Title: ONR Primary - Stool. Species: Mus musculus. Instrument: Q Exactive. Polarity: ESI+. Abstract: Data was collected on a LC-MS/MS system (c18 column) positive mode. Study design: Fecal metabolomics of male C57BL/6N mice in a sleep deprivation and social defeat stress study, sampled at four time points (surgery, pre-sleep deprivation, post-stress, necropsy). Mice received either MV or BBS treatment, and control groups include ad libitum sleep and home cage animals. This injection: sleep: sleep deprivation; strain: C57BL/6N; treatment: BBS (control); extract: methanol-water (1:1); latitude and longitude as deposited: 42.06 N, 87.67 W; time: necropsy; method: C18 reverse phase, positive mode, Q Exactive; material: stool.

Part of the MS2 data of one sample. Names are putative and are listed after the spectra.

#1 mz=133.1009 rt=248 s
• peak(57.9993, 4.7)
• peak(72.9373, 8.0)
• peak(91.0542, 41.3) [C7H7+ (loss of C3H6)]
• peak(92.9000, 7.4)
• peak(105.0698, 92.3) [C8H9+ (loss of C2H4)]
• peak(124.1213, 6.3)
• peak(133.1010, 100.0) [precursor]
#2 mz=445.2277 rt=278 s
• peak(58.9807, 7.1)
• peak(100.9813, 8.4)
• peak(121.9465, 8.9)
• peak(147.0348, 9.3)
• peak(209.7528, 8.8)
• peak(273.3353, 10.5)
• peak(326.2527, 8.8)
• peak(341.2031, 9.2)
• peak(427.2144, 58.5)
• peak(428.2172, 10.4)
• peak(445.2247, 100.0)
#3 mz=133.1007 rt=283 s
• peak(55.0546, 2.2)
• peak(57.0715, 2.1)
• peak(79.1015, 2.6)
• peak(89.0697, 2.1)
• peak(91.0540, 30.4) [C7H7+ (loss of C3H6)]
• peak(103.0311, 2.1)
• peak(105.0696, 72.4) [C8H9+ (loss of C2H4)]
• peak(131.0855, 5.7)
• peak(133.1008, 100.0) [precursor]
#4 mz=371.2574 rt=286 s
• peak(95.0854, 5.9) [C7H11+]
• peak(101.0594, 8.1) [C5H9O2+]
• peak(105.0698, 6.2) [C8H9+]
• peak(145.1008, 10.2) [C11H13+]
• peak(157.1006, 9.3) [C12H13+]
• peak(159.1169, 11.1) [C12H15+]
• peak(197.1322, 10.2) [C15H17+]
• peak(211.1482, 9.1) [C16H19+]
• peak(225.1636, 7.5) [C17H21+]
• peak(243.1372, 6.8) [C16H19O2+]
• peak(252.1866, 14.0) [C19H24+•]
• peak(253.1938, 7.8) [C19H25+]
• peak(259.1684, 5.8) [C17H23O2+]
• peak(311.1989, 9.4) [C21H27O2+ (loss of C3H8O)]
• peak(335.2372, 11.2) [C24H31O+ (loss of 2 H2O)]
• peak(353.2467, 100.0) [C24H33O2+ (loss of H2O)]
• peak(354.2506, 11.0)
• peak(371.2574, 88.8) [precursor]
#5 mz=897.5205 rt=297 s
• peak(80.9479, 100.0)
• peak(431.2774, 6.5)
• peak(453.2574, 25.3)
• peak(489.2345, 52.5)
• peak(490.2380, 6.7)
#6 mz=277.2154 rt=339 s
• peak(55.0546, 6.1) [C4H7+]
• peak(67.0545, 18.4) [C5H7+]
• peak(69.0701, 13.5) [C5H9+]
• peak(79.0542, 21.5) [C6H7+]
• peak(81.0699, 31.7) [C6H9+]
• peak(91.0543, 7.0) [C7H7+]
• peak(93.0697, 50.3) [C7H9+]
• peak(95.0854, 20.0) [C7H11+]
• peak(105.0697, 17.0) [C8H9+]
• peak(107.0852, 31.5) [C8H11+]
• peak(109.1012, 7.1) [C8H13+]
• peak(119.0856, 12.5) [C9H11+]
• peak(121.1006, 29.0) [C9H13+]
• peak(133.1011, 13.8) [C10H13+]
• peak(135.1164, 26.1) [C10H15+]
• peak(149.1323, 19.8) [C11H17+]
• peak(161.1326, 7.3) [C12H17+]
• peak(277.2158, 100.0) [precursor]
#7 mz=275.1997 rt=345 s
• peak(81.0699, 18.2) [C6H9+]
• peak(93.0698, 13.3) [C7H9+]
• peak(95.0853, 21.5) [C7H11+]
• peak(105.0698, 16.6) [C8H9+]
• peak(107.0853, 21.4) [C8H11+]
• peak(109.1010, 15.7) [C8H13+]
• peak(119.0853, 19.5) [C9H11+]
• peak(121.1010, 15.9) [C9H13+]
• peak(133.1010, 30.3) [C10H13+]
• peak(135.1164, 19.2) [C10H15+]
• peak(145.1010, 10.6) [C11H13+]
• peak(147.1165, 31.5) [C11H15+]
• peak(159.1170, 11.9) [C12H15+]
• peak(161.1323, 26.4) [C12H17+]
• peak(215.1789, 17.2) [C16H23+ (loss of C2H4O2)]
• peak(239.1786, 16.1) [C18H23+ (loss of 2 H2O)]
• peak(257.1891, 17.0) [C18H25O+ (loss of H2O)]
• peak(275.1999, 100.0) [precursor]
#8 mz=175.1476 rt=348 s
• peak(67.0542, 2.4) [C5H7+]
• peak(69.0703, 1.3)
• peak(81.0698, 18.9) [C6H9+ (loss of C7H10)]
• peak(91.0539, 8.2) [C7H7+ (loss of C6H12)]
• peak(93.0697, 14.9) [C7H9+ (loss of C6H10)]
• peak(95.0854, 17.1) [C7H11+ (loss of C6H8)]
• peak(105.0698, 18.4) [C8H9+ (loss of C5H10)]
• peak(107.0855, 5.9) [C8H11+ (loss of C5H8)]
• peak(109.1011, 1.8) [C8H13+ (loss of C5H6)]
• peak(117.0691, 1.4)
• peak(119.0853, 38.1) [C9H11+ (loss of C4H8)]
• peak(120.0805, 1.3)
• peak(131.0852, 2.1) [C10H11+ (loss of C3H8)]
• peak(133.1010, 30.2) [C10H13+ (loss of C3H6)]
• peak(147.1164, 22.2) [C11H15+ (loss of C2H4)]
• peak(175.1478, 100.0) [precursor]
#9 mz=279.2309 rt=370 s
• peak(67.0544, 75.3) [C5H7+]
• peak(69.0701, 7.8) [C5H9+]
• peak(79.0545, 6.5) [C6H7+]
• peak(81.0699, 100.0) [C6H9+]
• peak(83.0857, 6.5) [C6H11+]
• peak(93.0699, 6.4) [C7H9+]
• peak(95.0855, 69.7) [C7H11+]
• peak(107.0854, 9.7) [C8H11+]
• peak(109.1010, 64.6) [C8H13+]
• peak(121.1012, 5.9) [C9H13+]
• peak(123.1162, 36.2) [C9H15+]
• peak(137.1324, 18.2) [C10H17+]
• peak(151.1477, 4.8) [C11H19+]
• peak(159.1165, 6.4)
• peak(181.1214, 4.9) [C11H17O2+ (loss of C7H14)]
• peak(224.8006, 5.4)
• peak(261.2202, 6.5) [C18H29O+ (loss of H2O)]
• peak(279.2310, 53.1) [precursor]
#10 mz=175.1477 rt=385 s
• peak(67.9116, 4.8)
• peak(75.9276, 5.0)
• peak(81.0699, 6.2) [C6H9+ (loss of C7H10)]
• peak(91.0539, 6.2) [C7H7+ (loss of C6H12)]
• peak(92.8999, 10.6)
• peak(103.8536, 5.9)
• peak(105.0696, 13.1) [C8H9+ (loss of C5H10)]
• peak(119.0851, 45.6) [C9H11+ (loss of C4H8)]
• peak(133.1008, 24.3) [C10H13+ (loss of C3H6)]
• peak(133.9269, 13.1)
• peak(147.1166, 11.9) [C11H15+ (loss of C2H4)]
• peak(151.9374, 39.5)
• peak(175.1478, 100.0) [precursor]
#11 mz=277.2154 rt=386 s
• peak(55.0547, 7.4) [C4H7+]
• peak(67.0545, 17.4) [C5H7+]
• peak(69.0701, 6.8) [C5H9+]
• peak(79.0544, 28.1) [C6H7+]
• peak(81.0699, 25.9) [C6H9+]
• peak(91.0542, 7.0) [C7H7+]
• peak(93.0697, 52.8) [C7H9+]
• peak(95.0854, 28.5) [C7H11+]
• peak(107.0853, 26.1) [C8H11+]
• peak(109.1013, 10.4) [C8H13+]
• peak(111.0808, 5.7) [C7H11O+]
• peak(121.1010, 36.5) [C9H13+]
• peak(133.1010, 8.5) [C10H13+]
• peak(135.1165, 41.4) [C10H15+]
• peak(147.1168, 6.9) [C11H15+]
• peak(149.1322, 31.5) [C11H17+]
• peak(259.2060, 6.7) [C18H27O+ (loss of H2O)]
• peak(277.2151, 100.0) [precursor]
#12 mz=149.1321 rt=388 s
• peak(55.0182, 2.8)
• peak(67.0544, 13.4) [C5H7+ (loss of C6H10)]
• peak(69.0701, 5.3) [C5H9+ (loss of C6H8)]
• peak(76.9380, 2.7)
• peak(79.0542, 19.1) [C6H7+ (loss of C5H10)]
• peak(81.0699, 39.2) [C6H9+ (loss of C5H8)]
• peak(90.9030, 3.1)
• peak(91.0540, 12.5) [C7H7+ (loss of C4H10)]
• peak(93.0697, 93.2) [C7H9+ (loss of C4H8)]
• peak(105.0333, 5.6)
• peak(107.0853, 71.3) [C8H11+ (loss of C3H6)]
• peak(108.0886, 3.0)
• peak(121.0282, 6.6)
• peak(121.1010, 47.3) [C9H13+ (loss of C2H4)]
• peak(131.0850, 14.6)
• peak(149.1322, 100.0) [precursor]
#13 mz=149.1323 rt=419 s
• peak(65.0389, 8.1) [C5H5+ (loss of C6H12)]
• peak(67.0546, 3.8) [C5H7+ (loss of C6H10)]
• peak(69.0702, 5.2) [C5H9+ (loss of C6H8)]
• peak(73.0086, 3.4)
• peak(79.0544, 18.4) [C6H7+ (loss of C5H10)]
• peak(81.0699, 27.8) [C6H9+ (loss of C5H8)]
• peak(91.0541, 5.9) [C7H7+ (loss of C4H10)]
• peak(93.0330, 4.1)
• peak(93.0697, 53.8) [C7H9+ (loss of C4H8)]
• peak(105.0699, 5.2) [C8H9+ (loss of C3H8)]
• peak(107.0854, 48.6) [C8H11+ (loss of C3H6)]
• peak(121.0283, 33.4)
• peak(121.1011, 23.9) [C9H13+ (loss of C2H4)]
• peak(149.1323, 100.0) [precursor]
#14 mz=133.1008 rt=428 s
• peak(74.9307, 3.7)
• peak(91.0541, 19.2) [C7H7+ (loss of C3H6)]
• peak(92.9002, 20.9)
• peak(99.9554, 3.3)
• peak(105.0698, 46.4) [C8H9+ (loss of C2H4)]
• peak(108.0162, 3.3)
• peak(118.0774, 3.0)
• peak(131.0850, 3.9)
• peak(133.1010, 100.0) [precursor]
#15 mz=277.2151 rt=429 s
• peak(67.0545, 28.4) [C5H7+]
• peak(79.0542, 11.3) [C6H7+]
• peak(81.0701, 37.8) [C6H9+]
• peak(83.0853, 9.7) [C6H11+]
• peak(91.9123, 6.5)
• peak(93.0697, 47.9) [C7H9+]
• peak(95.0853, 25.3) [C7H11+]
• peak(107.0856, 40.6) [C8H11+]
• peak(108.8517, 6.5)
• peak(121.1010, 100.0) [C9H13+]
• peak(133.1016, 8.4) [C10H13+]
• peak(135.1165, 51.3) [C10H15+]
• peak(147.1170, 11.6) [C11H15+]
• peak(149.1321, 7.6) [C11H17+]
• peak(159.1161, 7.2) [C12H15+]
• peak(187.1949, 7.5)
• peak(277.2160, 99.7) [precursor]
#16 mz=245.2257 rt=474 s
• peak(67.0548, 6.0) [C5H7+]
• peak(81.0699, 19.1) [C6H9+]
• peak(91.9131, 5.8)
• peak(93.0699, 10.5) [C7H9+]
• peak(95.0855, 19.0) [C7H11+]
• peak(105.0701, 22.0) [C8H9+]
• peak(107.0859, 6.9) [C8H11+]
• peak(109.1016, 7.7) [C8H13+]
• peak(119.0854, 23.1) [C9H11+]
• peak(121.1017, 11.6) [C9H13+]
• peak(132.1653, 5.3)
• peak(133.1013, 24.9) [C10H13+]
• peak(147.1171, 27.1) [C11H15+ (loss of C7H14)]
• peak(161.1329, 29.2) [C12H17+ (loss of C6H12)]
• peak(163.1485, 7.1) [C12H19+ (loss of C6H10)]
• peak(175.1483, 23.2) [C13H19+ (loss of C5H10)]
• peak(219.9409, 5.9)
• peak(245.2260, 100.0) [precursor]
#17 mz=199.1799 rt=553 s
• peak(53.9593, 3.9)
• peak(74.0966, 100.0) [C4H12N+]
• peak(100.0754, 27.3) [C5H10NO+ (loss of C6H13N)]
• peak(117.9591, 7.8)
• peak(146.1192, 5.0)
• peak(199.1803, 29.7) [precursor]

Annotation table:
1 (133.1009): Ion formula C10H13+; adduct and structure open.
2 (445.2277): Unknown.
3 (133.1007): Ion formula C10H13+; adduct and structure open.
4 (371.2574): Ion formula C24H35O3+; adduct and structure open.
5 (897.5205): Not annotated.
6 (277.2154): Ion formula C18H29O2+; adduct and structure open.
7 (275.1997): Ion formula C18H27O2+; adduct and structure open.
8 (175.1476): Ion formula C13H19+; adduct and structure open.
9 (279.2309): Ion formula C18H31O2+; adduct and structure open.
10 (175.1477): Ion formula C13H19+; adduct and structure open.
11 (277.2154): Ion formula C18H29O2+; adduct and structure open.
12 (149.1321): Ion formula C11H17+; adduct and structure open.
13 (149.1323): Ion formula C11H17+; adduct and structure open.
14 (133.1008): Ion formula C10H13+; adduct and structure open.
15 (277.2151): Ion formula C18H29O2+; adduct and structure open. Class: Fatty Acyls.
16 (245.2257): Ion formula C18H29+; adduct and structure open.
17 (199.1799): C11H23N2O+; most likely C11H22N2O as [M+H]+. No structure assigned.
Ranked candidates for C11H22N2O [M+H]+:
- 3-cyclohexyl-1,1-diethylurea, CCN(CC)C(=O)NC1CCCCC1, p=43%
- none of these, p=57%
